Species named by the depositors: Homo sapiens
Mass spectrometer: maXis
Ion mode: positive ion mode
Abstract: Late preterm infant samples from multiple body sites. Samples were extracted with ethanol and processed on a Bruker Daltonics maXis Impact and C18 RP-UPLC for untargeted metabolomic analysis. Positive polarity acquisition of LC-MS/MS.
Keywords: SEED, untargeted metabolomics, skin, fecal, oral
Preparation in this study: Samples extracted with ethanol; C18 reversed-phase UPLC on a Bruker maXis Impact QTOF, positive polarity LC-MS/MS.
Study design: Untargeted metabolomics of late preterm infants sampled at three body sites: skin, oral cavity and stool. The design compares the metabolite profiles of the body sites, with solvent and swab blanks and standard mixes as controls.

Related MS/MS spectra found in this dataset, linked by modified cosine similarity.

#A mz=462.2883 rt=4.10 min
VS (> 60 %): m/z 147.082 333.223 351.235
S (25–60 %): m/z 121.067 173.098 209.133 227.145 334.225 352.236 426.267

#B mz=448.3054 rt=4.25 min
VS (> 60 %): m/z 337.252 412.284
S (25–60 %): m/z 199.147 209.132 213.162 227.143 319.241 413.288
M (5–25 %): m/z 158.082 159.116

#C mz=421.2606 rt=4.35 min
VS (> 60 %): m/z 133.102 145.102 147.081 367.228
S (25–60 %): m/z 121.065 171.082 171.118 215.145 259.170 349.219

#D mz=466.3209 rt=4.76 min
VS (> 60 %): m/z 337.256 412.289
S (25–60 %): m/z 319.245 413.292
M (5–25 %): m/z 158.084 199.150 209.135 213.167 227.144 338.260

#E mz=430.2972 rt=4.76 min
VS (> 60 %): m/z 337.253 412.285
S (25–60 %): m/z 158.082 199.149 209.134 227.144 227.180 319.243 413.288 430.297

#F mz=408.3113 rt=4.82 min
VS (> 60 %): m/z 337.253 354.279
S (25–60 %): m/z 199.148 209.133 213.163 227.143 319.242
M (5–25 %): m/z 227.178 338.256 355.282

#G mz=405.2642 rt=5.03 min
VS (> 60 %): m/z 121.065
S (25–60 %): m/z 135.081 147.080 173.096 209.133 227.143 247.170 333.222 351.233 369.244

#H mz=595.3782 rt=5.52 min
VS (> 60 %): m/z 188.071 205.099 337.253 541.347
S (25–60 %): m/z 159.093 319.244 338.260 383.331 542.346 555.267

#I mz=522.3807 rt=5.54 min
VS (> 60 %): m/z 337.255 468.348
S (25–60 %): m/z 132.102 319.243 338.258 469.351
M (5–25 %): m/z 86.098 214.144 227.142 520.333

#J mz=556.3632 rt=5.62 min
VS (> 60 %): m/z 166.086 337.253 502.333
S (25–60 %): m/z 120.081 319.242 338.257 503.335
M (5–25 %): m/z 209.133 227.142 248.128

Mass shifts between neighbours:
B to D: +18.016, +H2O
E to B: +18.008, +H2O
F to B: +39.994, +C2O
B to A: +13.983, +O -H2
D to J: +90.042, +C7H6
D to I: +56.060, +C4H8
G to A: +57.024, +C2H3NO
J to H: +39.015, +C2HN
G to C: +15.996, +O

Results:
B: Neutral formula C26H43NO6 ([M+H-H2O]+); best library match glycocholic acid, SMILES CC(CCC(=O)NCC(=O)O)C1CCC2C3C(O)CC4CC(O)CCC4(C)C3CC(O)C12C. (Steroids and steroid derivatives)
D: C26H43NO6, seen as [M+H]+. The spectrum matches glycocholic acid, CC(CCC(=O)NCC(=O)O)C1CCC2C3C(O)CC4CC(O)CCC4(C)C3CC(O)C12C (MSI level 2). Could also be glycohyocholic acid (CC(CCC(=O)NCC(=O)O)C1CCC2C3C(O)C(O)C4CC(O)CCC4(C)C3CCC12C).
E: Ion formula C26H40NO4+; adduct and structure open.
F: Ion C24H42NO4+, likely [M+H]+ of C24H41NO4; structure open. Class: Steroids and steroid derivatives.
A: Ion C26H40NO6+, likely [M+H]+ of C26H39NO6; structure open.
J: Putatively Phe-CA (C33H49NO6, [M+H]+): CC(CCC(=O)NC(Cc1ccccc1)C(=O)O)C1CCC2C3C(O)CC4CC(O)CCC4(C)C3CC(O)C12C
I: Leucocholic acid, CC(C)CC(NC(=O)CCC(C)C1CCC2C3C(O)CC4CC(O)CCC4(C)C3CC(O)C12C)C(=O)O or a close isomer (C30H51NO6, [M+H]+). Class: Steroids and steroid derivatives.
G: Ion C24H37O5+, likely [M+H]+ of C24H36O5; structure open. Class: Steroids and steroid derivatives.
H: Formula C35H50N2O6, ion [M+H]+. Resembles Trp-CA (C1(C(C)CCC(=O)NC(Cc2c[nH]c3ccccc23)C(=O)O)CCC2C3C(O)CC4CC(O)CCC4(C)C3CC(O)C12C) but not peak for peak; possibly an isomer. Alternative with the same formula: Trp-bMCA (CC(CCC(=O)NC(Cc1c[nH]c2ccccc12)C(=O)O)C1CCC2C3C(O)C(O)C4CC(O)CCC4(C)C3CCC12C).
C: Level 4: C24H37O6+.
